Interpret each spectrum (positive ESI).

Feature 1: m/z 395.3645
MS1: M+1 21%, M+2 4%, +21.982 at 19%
69.0707 2.5 "C5H9+"
81.0706 2.3
83.0862 2.8 "C6H11+"
89.0603 3.9
95.0861 2.1
96.9632 2.8
121.1015 1.8
133.0863 3.8
180.1754 2.7 "C12H22N+"
195.1229 1.9
197.2016 35.3 "C12H25N2+"
377.3533 59.3 "C24H45N2O+ loss of H2O"
395.3638 100.0 "C24H47N2O2+ (precursor)"
Interpretation: Tentative composition C24H47N2O2+. Eluted at 1140 s. Collision energy 27.5.

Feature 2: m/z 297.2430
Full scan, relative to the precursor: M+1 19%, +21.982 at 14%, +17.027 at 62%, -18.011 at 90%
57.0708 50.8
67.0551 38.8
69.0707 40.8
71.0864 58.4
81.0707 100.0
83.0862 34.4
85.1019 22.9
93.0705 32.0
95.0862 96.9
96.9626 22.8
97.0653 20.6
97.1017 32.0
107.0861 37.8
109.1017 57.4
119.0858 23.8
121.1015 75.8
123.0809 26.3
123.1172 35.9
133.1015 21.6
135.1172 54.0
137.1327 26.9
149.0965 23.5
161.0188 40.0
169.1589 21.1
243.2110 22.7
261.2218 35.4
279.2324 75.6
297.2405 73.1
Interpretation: No confident match or formula. Eluted at 1140 s. Collision energy 27.5.

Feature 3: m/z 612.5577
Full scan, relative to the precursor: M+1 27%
55.0552 8.2 "C4H7+"
57.0708 21.5 "C4H9+"
67.0551 16.2 "C5H7+"
69.0707 16.8 "C5H9+"
71.0863 21.9 "C5H11+"
81.0705 17.8 "C6H9+"
83.0862 20.9 "C6H11+"
85.1018 16.1 "C6H13+"
90.9772 13.7
91.0581 16.1
95.0862 40.3 "C7H11+"
96.9639 20.2
97.1016 13.7 "C7H13+"
109.1017 28.0 "C8H13+"
111.1172 8.1 "C8H15+"
121.1018 9.5 "C9H13+"
123.1173 10.6 "C9H15+"
133.1046 7.3
135.1173 15.1 "C10H15+"
239.0959 14.4
247.2421 7.9 "C18H31+"
265.2530 7.7 "C18H33O+"
299.0622 15.3
313.2740 100.0
339.2899 68.4 "C21H39O3+"
355.0698 10.2
357.0685 15.0
577.5206 64.9 "C37H69O4+ loss of H2O + NH3"
Interpretation: Head-group and chain ions give diacylglycerol: DG 16:0_18:1, C37H70O5, [M+NH4]+. Chain lengths come from the fragments; sn-positions and double-bond positions are open. Eluted at 1141 s. Collision energy 27.5.

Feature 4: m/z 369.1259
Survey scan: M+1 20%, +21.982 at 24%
96.9223 5.7
96.9658 3.7
164.9209 21.9
232.9083 12.2
327.0785 100.0 "C18H16O4P+ loss of C3H6"
369.1260 3.8 "C21H22O4P+ (precursor)"
Interpretation: C21H22O4P+; most likely C21H21O4P as [M+H]+. No structure assigned. Eluted at 1142 s. Collision energy 27.5.
Possible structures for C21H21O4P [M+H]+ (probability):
2-Isopropylphenyl diphenyl phosphate, CC(C)c1ccccc1OP(=O)(Oc1ccccc1)Oc1ccccc1 0.24
diphenyl (4-propan-2-ylphenyl) phosphate, CC(C)c1ccc(OP(=O)(Oc2ccccc2)Oc2ccccc2)cc1 0.07
none of these 0.69

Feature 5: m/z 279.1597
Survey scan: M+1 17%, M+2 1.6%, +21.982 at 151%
57.0708 18.2 "C4H9+"
71.0863 5.6 "C5H11+"
80.9485 5.8
81.0706 6.6 "C6H9+"
87.0447 4.6 "C4H7O2+"
93.0706 3.0
95.0861 5.5 "C7H11+"
101.0603 5.5 "C5H9O2+"
109.1019 3.3
121.1016 4.0
149.0237 100.0 "C8H5O3+"
167.0341 6.7 "C8H7O4+"
191.0706 20.0 "C11H11O3+ loss of C5H12O"
209.0812 28.6 "C11H13O4+ loss of C5H10"
Interpretation: C16H23O4+; most likely C16H22O4 as [M+H]+. No structure assigned. Eluted at 1144 s. Collision energy 27.5.
Possible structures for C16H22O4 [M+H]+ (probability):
2-O-pentan-2-yl 1-O-propyl benzene-1,2-dicarboxylate, CCCOC(=O)c1ccccc1C(=O)OC(C)CCC 0.06
Dibutyl phthalate, CCCCOC(=O)c1ccccc1C(=O)OCCCC 0.04
Diisobutyl phthalate, CC(C)COC(=O)c1ccccc1C(=O)OCC(C)C 0.03
none of these 0.87

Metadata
Organism or sample type: Homo sapiens
Instrument: Thermo Q Exactive Orbitrap
Study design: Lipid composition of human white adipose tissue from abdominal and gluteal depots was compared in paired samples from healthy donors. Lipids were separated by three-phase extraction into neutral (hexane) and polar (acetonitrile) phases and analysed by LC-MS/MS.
Sample: material: adipose tissue; clinical group: healthy; extract: acetonitrile phase (polar lipids); chromatography: Reversed phase; Thermo Accucore C18 (150 x 2.1mm,2.6um); sample source: Abdominal WAT
Project: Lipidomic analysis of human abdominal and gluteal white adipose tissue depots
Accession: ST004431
